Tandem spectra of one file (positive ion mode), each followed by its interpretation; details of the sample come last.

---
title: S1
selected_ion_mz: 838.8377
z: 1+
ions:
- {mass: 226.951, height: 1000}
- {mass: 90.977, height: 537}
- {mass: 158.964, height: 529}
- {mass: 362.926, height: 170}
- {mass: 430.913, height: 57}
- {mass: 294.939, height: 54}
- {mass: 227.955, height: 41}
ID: Not annotated. Retention 13.6 min.

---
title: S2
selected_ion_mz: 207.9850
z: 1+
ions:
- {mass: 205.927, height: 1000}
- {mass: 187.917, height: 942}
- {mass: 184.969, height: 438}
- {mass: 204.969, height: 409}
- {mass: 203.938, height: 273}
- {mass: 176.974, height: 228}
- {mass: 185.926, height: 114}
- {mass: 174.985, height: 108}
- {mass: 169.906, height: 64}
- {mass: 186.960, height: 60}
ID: Not annotated. Retention 14.3 min.

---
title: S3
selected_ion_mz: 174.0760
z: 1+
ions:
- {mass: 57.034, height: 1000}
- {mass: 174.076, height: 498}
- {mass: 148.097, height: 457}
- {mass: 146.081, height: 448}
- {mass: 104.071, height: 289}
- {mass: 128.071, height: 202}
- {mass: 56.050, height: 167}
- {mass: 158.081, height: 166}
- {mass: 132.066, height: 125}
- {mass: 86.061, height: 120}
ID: The ion is C7H12NO4+. Retention 14.4 min.
Peak assignments: 174.076 C7H12NO4+ (precursor) | 146.081 C6H12NO3+ loss of CO | 132.066 C5H10NO3+ loss of C2H2O | 128.071 C6H10NO2+ loss of CH2O2 | 104.071 C4H10NO2+ loss of C3H2O2 | 86.061 C4H8NO+ loss of C3H4O3 | 57.034 C3H5O+ | 56.050 C3H6N+

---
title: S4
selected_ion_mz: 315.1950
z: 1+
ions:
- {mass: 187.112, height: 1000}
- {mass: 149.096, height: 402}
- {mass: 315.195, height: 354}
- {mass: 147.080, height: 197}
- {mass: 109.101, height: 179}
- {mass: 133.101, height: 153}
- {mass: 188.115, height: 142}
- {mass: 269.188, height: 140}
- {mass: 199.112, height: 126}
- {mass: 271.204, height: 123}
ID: The ion is C20H27O3+. Retention 14.4 min.
Possible structures for C20H26O3 [M+H]+ (probability): 0.15 CC(C)c1ccc2c(c1)C(=O)CC1C(C)(C(=O)O)CCCC21C | 0.85 none of these
Peak assignments: 315.195 C20H27O3+ (precursor) | 199.112 C14H15O+ | 187.112 C13H15O+ | 109.101 C8H13+

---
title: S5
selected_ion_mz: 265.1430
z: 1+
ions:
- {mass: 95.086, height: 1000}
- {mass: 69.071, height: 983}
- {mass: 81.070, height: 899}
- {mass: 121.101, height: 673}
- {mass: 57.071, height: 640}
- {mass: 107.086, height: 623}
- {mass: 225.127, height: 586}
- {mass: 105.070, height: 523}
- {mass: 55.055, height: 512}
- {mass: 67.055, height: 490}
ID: The ion is C15H21O4+. Retention 14.4 min.
Peak assignments: 107.086 C8H11+ | 105.070 C8H9+ | 95.086 C7H11+ | 81.070 C6H9+ | 69.071 C5H9+ | 67.055 C5H7+ | 57.071 C4H9+ | 55.055 C4H7+

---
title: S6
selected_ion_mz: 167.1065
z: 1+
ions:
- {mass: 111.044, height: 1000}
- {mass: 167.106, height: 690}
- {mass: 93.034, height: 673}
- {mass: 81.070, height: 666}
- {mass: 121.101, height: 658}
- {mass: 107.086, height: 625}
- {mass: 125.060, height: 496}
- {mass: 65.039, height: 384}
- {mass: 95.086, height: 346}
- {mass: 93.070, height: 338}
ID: Ion C10H15O2+, likely [M+H]+ of C10H14O2; structure open. Retention 14.5 min.
Peak assignments: 167.106 C10H15O2+ (precursor) | 125.060 C7H9O2+ loss of C3H6 | 111.044 C6H7O2+ loss of C4H8 | 107.086 C8H11+ loss of C2H4O2 | 95.086 C7H11+ loss of C3H4O2 | 93.070 C7H9+ loss of C3H6O2 | 93.034 C6H5O+ loss of C4H10O | 81.070 C6H9+ loss of C4H6O2 | 65.039 C5H5+

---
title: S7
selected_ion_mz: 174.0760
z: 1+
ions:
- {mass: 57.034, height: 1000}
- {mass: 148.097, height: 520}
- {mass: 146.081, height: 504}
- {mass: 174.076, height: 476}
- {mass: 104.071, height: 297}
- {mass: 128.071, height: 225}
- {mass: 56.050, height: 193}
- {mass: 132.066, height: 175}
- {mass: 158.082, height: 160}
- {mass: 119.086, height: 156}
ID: The ion is C7H12NO4+. Retention 14.5 min.
Possible structures for C7H11NO4 [M+H]+ (probability): 0.19 2-(2-oxobutanoylamino)propanoic acid, CCC(=O)C(=O)NC(C)C(=O)O | 0.81 none of these
Peak assignments: 174.076 C7H12NO4+ (precursor) | 146.081 C6H12NO3+ loss of CO | 132.066 C5H10NO3+ loss of C2H2O | 128.071 C6H10NO2+ loss of CH2O2 | 104.071 C4H10NO2+ loss of C3H2O2 | 57.034 C3H5O+ | 56.050 C3H6N+

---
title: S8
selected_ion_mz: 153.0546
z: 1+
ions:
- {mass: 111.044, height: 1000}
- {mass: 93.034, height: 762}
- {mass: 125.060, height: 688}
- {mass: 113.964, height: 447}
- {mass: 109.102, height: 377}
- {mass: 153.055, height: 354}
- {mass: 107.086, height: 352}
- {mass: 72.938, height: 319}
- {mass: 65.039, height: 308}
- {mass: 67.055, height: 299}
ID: The ion is C8H9O3+. Retention 14.5 min.
Possible structures for C8H8O3 [M+H]+ (probability): 0.24 3-Hydroxyphenylacetic acid, O=C(O)Cc1cccc(O)c1 | 0.09 Tetrahydrophthalic anhydride, O=C1OC(=O)C2CC=CCC12 | 0.04 7-methylidene-3,9-dioxatricyclo[4.3.0.02,4]nonan-8-one, C=C1C(=O)OC2C1CC1OC12 | 0.63 none of these
Peak assignments: 153.055 C8H9O3+ (precursor) | 125.060 C7H9O2+ loss of CO | 111.044 C6H7O2+ loss of C2H2O | 93.034 C6H5O+ loss of C2H4O2 | 67.055 C5H7+ loss of C3H2O3 | 65.039 C5H5+ loss of C3H4O3

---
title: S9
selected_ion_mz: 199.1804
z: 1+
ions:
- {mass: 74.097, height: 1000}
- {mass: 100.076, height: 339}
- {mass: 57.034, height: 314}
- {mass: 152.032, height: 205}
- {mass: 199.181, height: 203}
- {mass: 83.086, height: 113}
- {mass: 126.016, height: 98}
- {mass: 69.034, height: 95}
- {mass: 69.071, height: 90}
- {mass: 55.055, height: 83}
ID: Ion C11H23N2O+, likely [M+H]+ of C11H22N2O; structure open. Likely class: Organic carbonic acids and derivatives. Retention 14.5 min.
Possible structures for C11H22N2O [M+H]+ (probability): 0.29 3-cyclohexyl-1,1-diethylurea, CCN(CC)C(=O)NC1CCCCC1 | 0.71 none of these
Peak assignments: 199.181 C11H23N2O+ (precursor) | 100.076 C5H10NO+ loss of C6H13N | 83.086 C6H11+ | 74.097 C4H12N+ | 69.071 C5H9+ | 69.034 C4H5O+ | 57.034 C3H5O+ | 55.055 C4H7+

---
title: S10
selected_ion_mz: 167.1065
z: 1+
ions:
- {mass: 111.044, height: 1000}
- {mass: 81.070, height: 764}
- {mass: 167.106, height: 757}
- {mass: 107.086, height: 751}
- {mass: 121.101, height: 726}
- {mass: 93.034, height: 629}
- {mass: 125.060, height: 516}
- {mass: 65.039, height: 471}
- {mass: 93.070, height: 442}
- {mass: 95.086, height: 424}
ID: The ion is C10H15O2+. Retention 14.5 min.
Peak assignments: 167.106 C10H15O2+ (precursor) | 125.060 C7H9O2+ loss of C3H6 | 111.044 C6H7O2+ loss of C4H8 | 107.086 C8H11+ loss of C2H4O2 | 95.086 C7H11+ loss of C3H4O2 | 93.070 C7H9+ loss of C3H6O2 | 93.034 C6H5O+ loss of C4H10O | 81.070 C6H9+ loss of C4H6O2 | 65.039 C5H5+

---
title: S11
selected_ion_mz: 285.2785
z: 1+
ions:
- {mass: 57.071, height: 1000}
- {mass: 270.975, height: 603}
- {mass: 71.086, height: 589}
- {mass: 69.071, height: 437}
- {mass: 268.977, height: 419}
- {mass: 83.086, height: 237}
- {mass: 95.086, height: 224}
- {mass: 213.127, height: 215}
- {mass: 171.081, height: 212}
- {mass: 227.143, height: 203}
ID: Ion C18H37O2+, likely [M+H]+ of C18H36O2; structure open. Retention 14.6 min.
Peak assignments: 95.086 C7H11+ | 83.086 C6H11+ | 71.086 C5H11+ | 69.071 C5H9+ | 57.071 C4H9+

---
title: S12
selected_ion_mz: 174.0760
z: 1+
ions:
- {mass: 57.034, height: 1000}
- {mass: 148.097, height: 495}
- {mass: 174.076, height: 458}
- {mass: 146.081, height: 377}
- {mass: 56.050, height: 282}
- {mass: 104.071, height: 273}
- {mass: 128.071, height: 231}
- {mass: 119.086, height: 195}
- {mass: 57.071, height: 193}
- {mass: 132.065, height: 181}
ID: The ion is C7H12NO4+. Retention 14.6 min.
Possible structures for C7H11NO4 [M+H]+ (probability): 0.19 2-(2-oxobutanoylamino)propanoic acid, CCC(=O)C(=O)NC(C)C(=O)O | 0.81 none of these
Peak assignments: 174.076 C7H12NO4+ (precursor) | 146.081 C6H12NO3+ loss of CO | 132.065 C5H10NO3+ loss of C2H2O | 128.071 C6H10NO2+ loss of CH2O2 | 104.071 C4H10NO2+ loss of C3H2O2 | 57.071 C4H9+ | 57.034 C3H5O+ | 56.050 C3H6N+

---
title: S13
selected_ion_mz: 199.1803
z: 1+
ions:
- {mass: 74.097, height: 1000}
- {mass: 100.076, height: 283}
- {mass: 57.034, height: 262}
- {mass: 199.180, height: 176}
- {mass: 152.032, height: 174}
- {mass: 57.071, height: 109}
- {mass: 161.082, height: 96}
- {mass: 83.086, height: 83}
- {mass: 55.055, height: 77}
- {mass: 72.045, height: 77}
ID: Ion C11H23N2O+, likely [M+H]+ of C11H22N2O; structure open. Likely class: Organic carbonic acids and derivatives. Retention 14.6 min.
Possible structures for C11H22N2O [M+H]+ (probability): 0.29 3-cyclohexyl-1,1-diethylurea, CCN(CC)C(=O)NC1CCCCC1 | 0.71 none of these
Peak assignments: 199.180 C11H23N2O+ (precursor) | 100.076 C5H10NO+ loss of C6H13N | 83.086 C6H11+ | 74.097 C4H12N+ | 72.045 C3H6NO+ | 57.071 C4H9+ | 57.034 C3H5O+ | 55.055 C4H7+

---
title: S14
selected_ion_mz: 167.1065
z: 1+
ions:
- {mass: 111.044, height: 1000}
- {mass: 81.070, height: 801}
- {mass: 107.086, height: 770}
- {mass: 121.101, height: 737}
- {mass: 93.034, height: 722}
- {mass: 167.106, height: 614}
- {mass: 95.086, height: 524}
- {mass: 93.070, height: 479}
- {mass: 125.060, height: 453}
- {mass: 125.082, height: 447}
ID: Precursor ion composition C10H15O2+; no structure assigned. Retention 14.6 min.
Peak assignments: 167.106 C10H15O2+ (precursor) | 125.060 C7H9O2+ loss of C3H6 | 111.044 C6H7O2+ loss of C4H8 | 107.086 C8H11+ loss of C2H4O2 | 95.086 C7H11+ loss of C3H4O2 | 93.070 C7H9+ loss of C3H6O2 | 93.034 C6H5O+ loss of C4H10O | 81.070 C6H9+ loss of C4H6O2

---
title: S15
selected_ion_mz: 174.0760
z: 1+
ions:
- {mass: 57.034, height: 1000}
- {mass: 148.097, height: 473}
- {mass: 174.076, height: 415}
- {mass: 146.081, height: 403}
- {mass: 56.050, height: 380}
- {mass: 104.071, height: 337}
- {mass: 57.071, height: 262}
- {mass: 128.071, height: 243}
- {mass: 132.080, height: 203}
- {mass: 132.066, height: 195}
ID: The ion is C7H12NO4+. Retention 14.7 min.
Possible structures for C7H11NO4 [M+H]+ (probability): 0.19 2-(2-oxobutanoylamino)propanoic acid, CCC(=O)C(=O)NC(C)C(=O)O | 0.81 none of these
Peak assignments: 174.076 C7H12NO4+ (precursor) | 146.081 C6H12NO3+ loss of CO | 132.066 C5H10NO3+ loss of C2H2O | 128.071 C6H10NO2+ loss of CH2O2 | 104.071 C4H10NO2+ loss of C3H2O2 | 57.071 C4H9+ | 57.034 C3H5O+ | 56.050 C3H6N+

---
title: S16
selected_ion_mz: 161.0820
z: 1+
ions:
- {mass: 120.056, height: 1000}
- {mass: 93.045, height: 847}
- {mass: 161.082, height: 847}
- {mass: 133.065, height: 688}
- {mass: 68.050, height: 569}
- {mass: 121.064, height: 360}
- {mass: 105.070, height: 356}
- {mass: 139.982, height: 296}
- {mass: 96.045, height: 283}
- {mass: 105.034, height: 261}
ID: The ion is C8H9N4+. Retention 14.7 min.
Peak assignments: 161.082 C8H9N4+ (precursor) | 121.064 C6H7N3+• | 120.056 C6H6N3+ loss of C2H3N | 93.045 C5H5N2+ loss of C3H4N2 | 68.050 C4H6N+ loss of C4H3N3

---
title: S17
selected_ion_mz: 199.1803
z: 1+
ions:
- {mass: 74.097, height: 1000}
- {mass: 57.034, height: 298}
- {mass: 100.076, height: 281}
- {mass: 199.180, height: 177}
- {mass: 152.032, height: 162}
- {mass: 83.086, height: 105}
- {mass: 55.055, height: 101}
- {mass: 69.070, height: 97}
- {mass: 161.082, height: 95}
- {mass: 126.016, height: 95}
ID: Ion C11H23N2O+, likely [M+H]+ of C11H22N2O; structure open. Likely class: Organic carbonic acids and derivatives. Retention 14.7 min.
Possible structures for C11H22N2O [M+H]+ (probability): 0.29 3-cyclohexyl-1,1-diethylurea, CCN(CC)C(=O)NC1CCCCC1 | 0.71 none of these
Peak assignments: 199.180 C11H23N2O+ (precursor) | 100.076 C5H10NO+ loss of C6H13N | 83.086 C6H11+ | 74.097 C4H12N+ | 69.070 C5H9+ | 57.034 C3H5O+ | 55.055 C4H7+

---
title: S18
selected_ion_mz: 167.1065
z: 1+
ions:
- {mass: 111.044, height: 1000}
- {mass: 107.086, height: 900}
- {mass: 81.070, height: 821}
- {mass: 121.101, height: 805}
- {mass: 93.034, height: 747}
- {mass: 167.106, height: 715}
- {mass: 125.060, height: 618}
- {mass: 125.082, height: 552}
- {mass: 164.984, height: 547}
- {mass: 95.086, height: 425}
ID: Precursor ion composition C10H15O2+; no structure assigned. Retention 14.7 min.
Peak assignments: 167.106 C10H15O2+ (precursor) | 125.060 C7H9O2+ loss of C3H6 | 111.044 C6H7O2+ loss of C4H8 | 107.086 C8H11+ loss of C2H4O2 | 95.086 C7H11+ loss of C3H4O2 | 93.034 C6H5O+ loss of C4H10O | 81.070 C6H9+ loss of C4H6O2

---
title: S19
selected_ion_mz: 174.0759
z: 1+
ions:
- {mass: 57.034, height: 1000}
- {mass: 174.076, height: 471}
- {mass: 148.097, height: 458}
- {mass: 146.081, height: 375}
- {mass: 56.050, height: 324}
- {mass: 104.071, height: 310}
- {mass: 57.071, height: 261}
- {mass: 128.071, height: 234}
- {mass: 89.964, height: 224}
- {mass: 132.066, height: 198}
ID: The ion is C7H12NO4+. Retention 14.8 min.
Possible structures for C7H11NO4 [M+H]+ (probability): 0.19 2-(2-oxobutanoylamino)propanoic acid, CCC(=O)C(=O)NC(C)C(=O)O | 0.81 none of these
Peak assignments: 174.076 C7H12NO4+ (precursor) | 146.081 C6H12NO3+ loss of CO | 132.066 C5H10NO3+ loss of C2H2O | 128.071 C6H10NO2+ loss of CH2O2 | 104.071 C4H10NO2+ loss of C3H2O2 | 57.071 C4H9+ | 57.034 C3H5O+ | 56.050 C3H6N+

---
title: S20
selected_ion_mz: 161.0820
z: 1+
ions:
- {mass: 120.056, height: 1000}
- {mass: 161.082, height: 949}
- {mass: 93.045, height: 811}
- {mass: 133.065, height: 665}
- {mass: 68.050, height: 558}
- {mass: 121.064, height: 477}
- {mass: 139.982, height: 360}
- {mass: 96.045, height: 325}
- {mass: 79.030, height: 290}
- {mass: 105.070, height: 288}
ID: The ion is C8H9N4+. Retention 14.8 min.
Peak assignments: 161.082 C8H9N4+ (precursor) | 133.065 C7H7N3+• | 121.064 C6H7N3+• | 120.056 C6H6N3+ loss of C2H3N | 93.045 C5H5N2+ loss of C3H4N2 | 79.030 C4H3N2+ loss of C4H6N2 | 68.050 C4H6N+ loss of C4H3N3

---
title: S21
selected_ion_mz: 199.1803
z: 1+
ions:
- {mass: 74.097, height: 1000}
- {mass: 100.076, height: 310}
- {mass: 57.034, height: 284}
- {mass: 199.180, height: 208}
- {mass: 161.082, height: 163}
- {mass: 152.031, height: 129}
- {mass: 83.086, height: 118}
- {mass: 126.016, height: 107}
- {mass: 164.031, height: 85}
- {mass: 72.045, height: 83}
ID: Ion C11H23N2O+, likely [M+H]+ of C11H22N2O; structure open. Likely class: Organic carbonic acids and derivatives. Retention 14.8 min.
Possible structures for C11H22N2O [M+H]+ (probability): 0.29 3-cyclohexyl-1,1-diethylurea, CCN(CC)C(=O)NC1CCCCC1 | 0.71 none of these
Peak assignments: 199.180 C11H23N2O+ (precursor) | 100.076 C5H10NO+ loss of C6H13N | 83.086 C6H11+ | 74.097 C4H12N+ | 72.045 C3H6NO+ | 57.034 C3H5O+

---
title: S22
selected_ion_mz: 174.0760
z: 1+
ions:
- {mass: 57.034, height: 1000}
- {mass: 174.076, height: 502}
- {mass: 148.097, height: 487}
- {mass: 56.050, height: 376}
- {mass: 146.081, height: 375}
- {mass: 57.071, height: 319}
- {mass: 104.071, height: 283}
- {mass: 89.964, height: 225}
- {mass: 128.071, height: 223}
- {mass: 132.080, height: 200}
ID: The ion is C7H12NO4+. Retention 14.8 min.
Possible structures for C7H11NO4 [M+H]+ (probability): 0.19 2-(2-oxobutanoylamino)propanoic acid, CCC(=O)C(=O)NC(C)C(=O)O | 0.81 none of these
Peak assignments: 174.076 C7H12NO4+ (precursor) | 146.081 C6H12NO3+ loss of CO | 128.071 C6H10NO2+ loss of CH2O2 | 104.071 C4H10NO2+ loss of C3H2O2 | 57.071 C4H9+ | 57.034 C3H5O+ | 56.050 C3H6N+

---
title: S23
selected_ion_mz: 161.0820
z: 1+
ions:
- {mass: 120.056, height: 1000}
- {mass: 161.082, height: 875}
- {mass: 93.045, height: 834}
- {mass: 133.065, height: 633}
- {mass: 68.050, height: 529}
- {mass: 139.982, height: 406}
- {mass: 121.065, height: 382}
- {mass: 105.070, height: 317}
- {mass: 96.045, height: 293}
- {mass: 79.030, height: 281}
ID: The ion is C8H9N4+. Retention 14.9 min.
Peak assignments: 161.082 C8H9N4+ (precursor) | 133.065 C7H7N3+• | 121.065 C6H7N3+• | 120.056 C6H6N3+ loss of C2H3N | 93.045 C5H5N2+ loss of C3H4N2 | 79.030 C4H3N2+ loss of C4H6N2 | 68.050 C4H6N+ loss of C4H3N3

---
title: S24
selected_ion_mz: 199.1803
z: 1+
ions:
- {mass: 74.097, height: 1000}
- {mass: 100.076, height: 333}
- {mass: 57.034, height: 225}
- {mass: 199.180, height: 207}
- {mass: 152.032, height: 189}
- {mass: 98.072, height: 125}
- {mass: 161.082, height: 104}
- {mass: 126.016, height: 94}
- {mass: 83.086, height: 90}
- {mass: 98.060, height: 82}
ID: Ion C11H23N2O+, likely [M+H]+ of C11H22N2O; structure open. Likely class: Organic carbonic acids and derivatives. Retention 14.9 min.
Possible structures for C11H22N2O [M+H]+ (probability): 0.29 3-cyclohexyl-1,1-diethylurea, CCN(CC)C(=O)NC1CCCCC1 | 0.71 none of these
Peak assignments: 199.180 C11H23N2O+ (precursor) | 100.076 C5H10NO+ loss of C6H13N | 98.060 C5H8NO+ | 83.086 C6H11+ | 74.097 C4H12N+ | 57.034 C3H5O+

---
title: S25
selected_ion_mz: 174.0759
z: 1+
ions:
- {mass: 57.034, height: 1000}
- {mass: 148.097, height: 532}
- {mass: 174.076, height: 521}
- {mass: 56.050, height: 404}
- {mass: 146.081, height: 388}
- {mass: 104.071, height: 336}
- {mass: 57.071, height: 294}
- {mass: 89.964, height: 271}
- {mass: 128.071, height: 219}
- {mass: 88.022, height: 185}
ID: The ion is C7H12NO4+. Retention 14.9 min.
Possible structures for C7H11NO4 [M+H]+ (probability): 0.19 2-(2-oxobutanoylamino)propanoic acid, CCC(=O)C(=O)NC(C)C(=O)O | 0.81 none of these
Peak assignments: 174.076 C7H12NO4+ (precursor) | 146.081 C6H12NO3+ loss of CO | 128.071 C6H10NO2+ loss of CH2O2 | 104.071 C4H10NO2+ loss of C3H2O2 | 57.071 C4H9+ | 57.034 C3H5O+ | 56.050 C3H6N+

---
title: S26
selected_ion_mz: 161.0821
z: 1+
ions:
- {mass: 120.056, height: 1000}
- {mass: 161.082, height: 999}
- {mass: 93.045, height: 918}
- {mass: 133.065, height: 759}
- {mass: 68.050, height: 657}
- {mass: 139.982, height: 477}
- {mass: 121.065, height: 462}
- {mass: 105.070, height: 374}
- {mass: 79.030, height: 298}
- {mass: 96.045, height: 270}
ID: The ion is C8H9N4+. Retention 15.0 min.
Peak assignments: 161.082 C8H9N4+ (precursor) | 133.065 C7H7N3+• | 121.065 C6H7N3+• | 120.056 C6H6N3+ loss of C2H3N | 93.045 C5H5N2+ loss of C3H4N2 | 79.030 C4H3N2+ loss of C4H6N2 | 68.050 C4H6N+ loss of C4H3N3

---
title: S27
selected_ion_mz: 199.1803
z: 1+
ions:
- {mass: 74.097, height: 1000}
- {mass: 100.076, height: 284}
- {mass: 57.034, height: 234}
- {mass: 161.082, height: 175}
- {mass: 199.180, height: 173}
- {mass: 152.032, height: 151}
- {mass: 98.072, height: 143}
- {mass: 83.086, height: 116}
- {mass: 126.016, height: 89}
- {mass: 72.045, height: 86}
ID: Ion C11H23N2O+, likely [M+H]+ of C11H22N2O; structure open. Likely class: Organic carbonic acids and derivatives. Retention 15.0 min.
Possible structures for C11H22N2O [M+H]+ (probability): 0.29 3-cyclohexyl-1,1-diethylurea, CCN(CC)C(=O)NC1CCCCC1 | 0.71 none of these
Peak assignments: 199.180 C11H23N2O+ (precursor) | 100.076 C5H10NO+ loss of C6H13N | 83.086 C6H11+ | 74.097 C4H12N+ | 72.045 C3H6NO+ | 57.034 C3H5O+

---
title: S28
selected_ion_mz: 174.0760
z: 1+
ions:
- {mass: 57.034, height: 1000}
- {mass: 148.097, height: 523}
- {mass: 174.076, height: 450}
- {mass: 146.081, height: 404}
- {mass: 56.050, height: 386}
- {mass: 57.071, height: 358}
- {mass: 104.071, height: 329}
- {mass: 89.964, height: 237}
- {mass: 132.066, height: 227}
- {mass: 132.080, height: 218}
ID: The ion is C7H12NO4+. Retention 15.0 min.
Possible structures for C7H11NO4 [M+H]+ (probability): 0.19 2-(2-oxobutanoylamino)propanoic acid, CCC(=O)C(=O)NC(C)C(=O)O | 0.81 none of these
Peak assignments: 174.076 C7H12NO4+ (precursor) | 146.081 C6H12NO3+ loss of CO | 132.066 C5H10NO3+ loss of C2H2O | 104.071 C4H10NO2+ loss of C3H2O2 | 57.071 C4H9+ | 57.034 C3H5O+ | 56.050 C3H6N+

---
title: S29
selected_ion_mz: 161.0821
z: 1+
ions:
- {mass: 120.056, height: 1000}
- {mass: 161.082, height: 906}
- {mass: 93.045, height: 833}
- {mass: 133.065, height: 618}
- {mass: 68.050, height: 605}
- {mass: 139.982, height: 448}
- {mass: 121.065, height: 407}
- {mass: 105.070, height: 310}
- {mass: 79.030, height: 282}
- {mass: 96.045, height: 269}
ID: The ion is C8H9N4+. Retention 15.1 min.
Peak assignments: 161.082 C8H9N4+ (precursor) | 121.065 C6H7N3+• | 120.056 C6H6N3+ loss of C2H3N | 93.045 C5H5N2+ loss of C3H4N2 | 79.030 C4H3N2+ loss of C4H6N2 | 68.050 C4H6N+ loss of C4H3N3

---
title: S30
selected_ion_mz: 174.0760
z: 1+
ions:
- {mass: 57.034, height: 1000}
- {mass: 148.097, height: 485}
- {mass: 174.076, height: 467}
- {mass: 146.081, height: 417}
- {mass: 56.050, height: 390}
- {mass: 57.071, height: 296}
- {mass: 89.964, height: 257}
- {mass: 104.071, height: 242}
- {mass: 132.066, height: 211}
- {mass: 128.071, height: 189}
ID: The ion is C7H12NO4+. Retention 15.1 min.
Possible structures for C7H11NO4 [M+H]+ (probability): 0.19 2-(2-oxobutanoylamino)propanoic acid, CCC(=O)C(=O)NC(C)C(=O)O | 0.81 none of these
Peak assignments: 174.076 C7H12NO4+ (precursor) | 146.081 C6H12NO3+ loss of CO | 132.066 C5H10NO3+ loss of C2H2O | 128.071 C6H10NO2+ loss of CH2O2 | 104.071 C4H10NO2+ loss of C3H2O2 | 57.071 C4H9+ | 57.034 C3H5O+ | 56.050 C3H6N+

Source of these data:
Source given for the study: environmental samples
Acquired on: Q Exactive HF
Preparation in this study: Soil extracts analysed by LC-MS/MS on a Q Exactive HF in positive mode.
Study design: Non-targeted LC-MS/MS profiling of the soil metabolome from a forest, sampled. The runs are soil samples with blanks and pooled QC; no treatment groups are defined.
Setting: forest
Material: forest soil
Method: positive mode LC-MS/MS, Q Exactive HF
Project: Tuebingen Forest Soil Meta-Metabolome
MassIVE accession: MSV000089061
